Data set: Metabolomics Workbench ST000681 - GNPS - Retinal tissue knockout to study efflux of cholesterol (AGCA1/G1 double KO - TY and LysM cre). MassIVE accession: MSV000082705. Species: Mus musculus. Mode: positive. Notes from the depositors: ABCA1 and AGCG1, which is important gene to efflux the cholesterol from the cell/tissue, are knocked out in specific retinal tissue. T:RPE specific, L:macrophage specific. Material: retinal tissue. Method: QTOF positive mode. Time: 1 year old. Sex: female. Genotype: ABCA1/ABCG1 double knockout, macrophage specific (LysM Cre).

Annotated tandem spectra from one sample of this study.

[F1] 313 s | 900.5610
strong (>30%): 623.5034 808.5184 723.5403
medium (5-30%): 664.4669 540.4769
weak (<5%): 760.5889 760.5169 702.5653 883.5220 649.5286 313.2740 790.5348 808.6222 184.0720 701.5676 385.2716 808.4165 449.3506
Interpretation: The ion is C47H83NO13P+. Confidence 0.92.
Assigned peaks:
723.5403: C42H75O9+
664.4669: C38H67NO6P+
540.4769: C36H62NO2+

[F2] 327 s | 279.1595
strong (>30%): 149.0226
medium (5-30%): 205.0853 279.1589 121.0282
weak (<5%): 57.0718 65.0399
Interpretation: The ion is C16H23O4+. Likely class: Benzene and substituted derivatives. May be an in-source fragment. Confidence 1.00.
Assigned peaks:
279.1589: C16H23O4+ precursor
205.0853: C12H13O3+
149.0226: C8H5O3+
121.0282: C7H5O2+

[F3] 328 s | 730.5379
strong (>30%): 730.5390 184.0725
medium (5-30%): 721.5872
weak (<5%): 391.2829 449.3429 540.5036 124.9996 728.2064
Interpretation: [M+H]+ of PC 32:2, C40H76NO8P (rule-based lipid annotation). Sum composition; the individual chains are not resolved.
Assigned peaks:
730.5390: C40H77NO8P+ precursor
391.2829: C24H39O4+
184.0725: C5H15NO4P+

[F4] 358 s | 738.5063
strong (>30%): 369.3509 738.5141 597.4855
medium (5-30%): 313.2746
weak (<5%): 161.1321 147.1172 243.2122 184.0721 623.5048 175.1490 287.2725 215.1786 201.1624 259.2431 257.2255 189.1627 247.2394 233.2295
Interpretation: Lipid: PE 36:5 (C41H72NO8P, [M+H]+).
Assigned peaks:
738.5141: C41H73NO8P+ precursor
369.3509: C27H45+
313.2746: C19H37O3+

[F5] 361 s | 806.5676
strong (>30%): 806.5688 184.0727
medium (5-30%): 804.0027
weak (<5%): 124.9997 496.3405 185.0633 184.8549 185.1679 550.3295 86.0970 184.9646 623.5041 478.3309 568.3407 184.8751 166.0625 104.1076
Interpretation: PC 38:6, C46H80NO8P, [M+H]+; phosphatidylcholine by its class-specific fragments.
Assigned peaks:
806.5688: C46H81NO8P+ precursor
550.3295: C30H49NO6P+
184.0727: C5H15NO4P+
124.9997: C2H6O4P+

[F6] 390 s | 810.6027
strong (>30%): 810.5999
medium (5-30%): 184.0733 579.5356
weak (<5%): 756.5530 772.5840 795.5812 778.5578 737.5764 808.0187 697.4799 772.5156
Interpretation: PC 38:4, C46H84NO8P, [M+H]+; phosphatidylcholine by its class-specific fragments.
Assigned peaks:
810.5999: C46H85NO8P+ precursor
795.5812: C45H82NO8P+•
772.5840: C43H83NO8P+
756.5530: C42H79NO8P+
579.5356: C37H71O4+
184.0733: C5H15NO4P+

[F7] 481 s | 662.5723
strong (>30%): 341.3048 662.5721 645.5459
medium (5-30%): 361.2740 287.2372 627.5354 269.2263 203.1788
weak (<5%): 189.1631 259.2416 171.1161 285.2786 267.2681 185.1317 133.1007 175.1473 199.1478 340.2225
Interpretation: DG 18:0_20:4, C41H72O5, [M+NH4]+; diacylglycerol by its class-specific fragments.
Assigned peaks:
662.5721: C41H76NO5+ precursor
645.5459: C41H73O5+
627.5354: C41H71O4+
361.2740: C23H37O3+
341.3048: C21H41O3+
287.2372: C20H31O+
269.2263: C20H29+
203.1788: C15H23+

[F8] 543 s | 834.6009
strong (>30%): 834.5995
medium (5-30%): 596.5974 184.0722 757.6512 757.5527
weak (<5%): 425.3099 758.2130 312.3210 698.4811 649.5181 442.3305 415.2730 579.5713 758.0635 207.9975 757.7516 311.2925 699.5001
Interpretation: Level 3: PC 40:6 | C48H84NO8P | [M+H]+.
Assigned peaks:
834.5995: C48H85NO8P+ precursor
757.5527: C46H78O6P+
596.5974: C38H78NO3+
579.5713: C38H75O3+
184.0722: C5H15NO4P+

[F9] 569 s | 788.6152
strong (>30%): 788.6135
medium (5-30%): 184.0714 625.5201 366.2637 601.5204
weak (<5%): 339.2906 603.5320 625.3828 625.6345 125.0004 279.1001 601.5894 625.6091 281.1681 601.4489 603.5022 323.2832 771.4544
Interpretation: Level 3: PC 36:1 | C44H86NO8P | [M+H]+. Sum composition; the individual chains are not resolved.
Assigned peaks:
788.6135: C44H87NO8P+ precursor
625.5201: C41H69O4+
603.5320: C39H71O4+
601.5894: C41H77O2+
366.2637: C21H36NO4+
339.2906: C21H39O3+
125.0004: C2H6O4P+

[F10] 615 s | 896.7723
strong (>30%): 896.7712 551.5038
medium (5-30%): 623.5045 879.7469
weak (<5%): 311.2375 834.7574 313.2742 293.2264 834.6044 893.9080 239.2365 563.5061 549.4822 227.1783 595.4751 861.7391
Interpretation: Level 3: TG 54:6 | C57H98O6 | [M+NH4]+.
Assigned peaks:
896.7712: C57H102NO6+ precursor
879.7469: C57H99O6+
623.5045: C41H67O4+
551.5038: C35H67O4+
313.2742: C19H37O3+
311.2375: C22H31O+
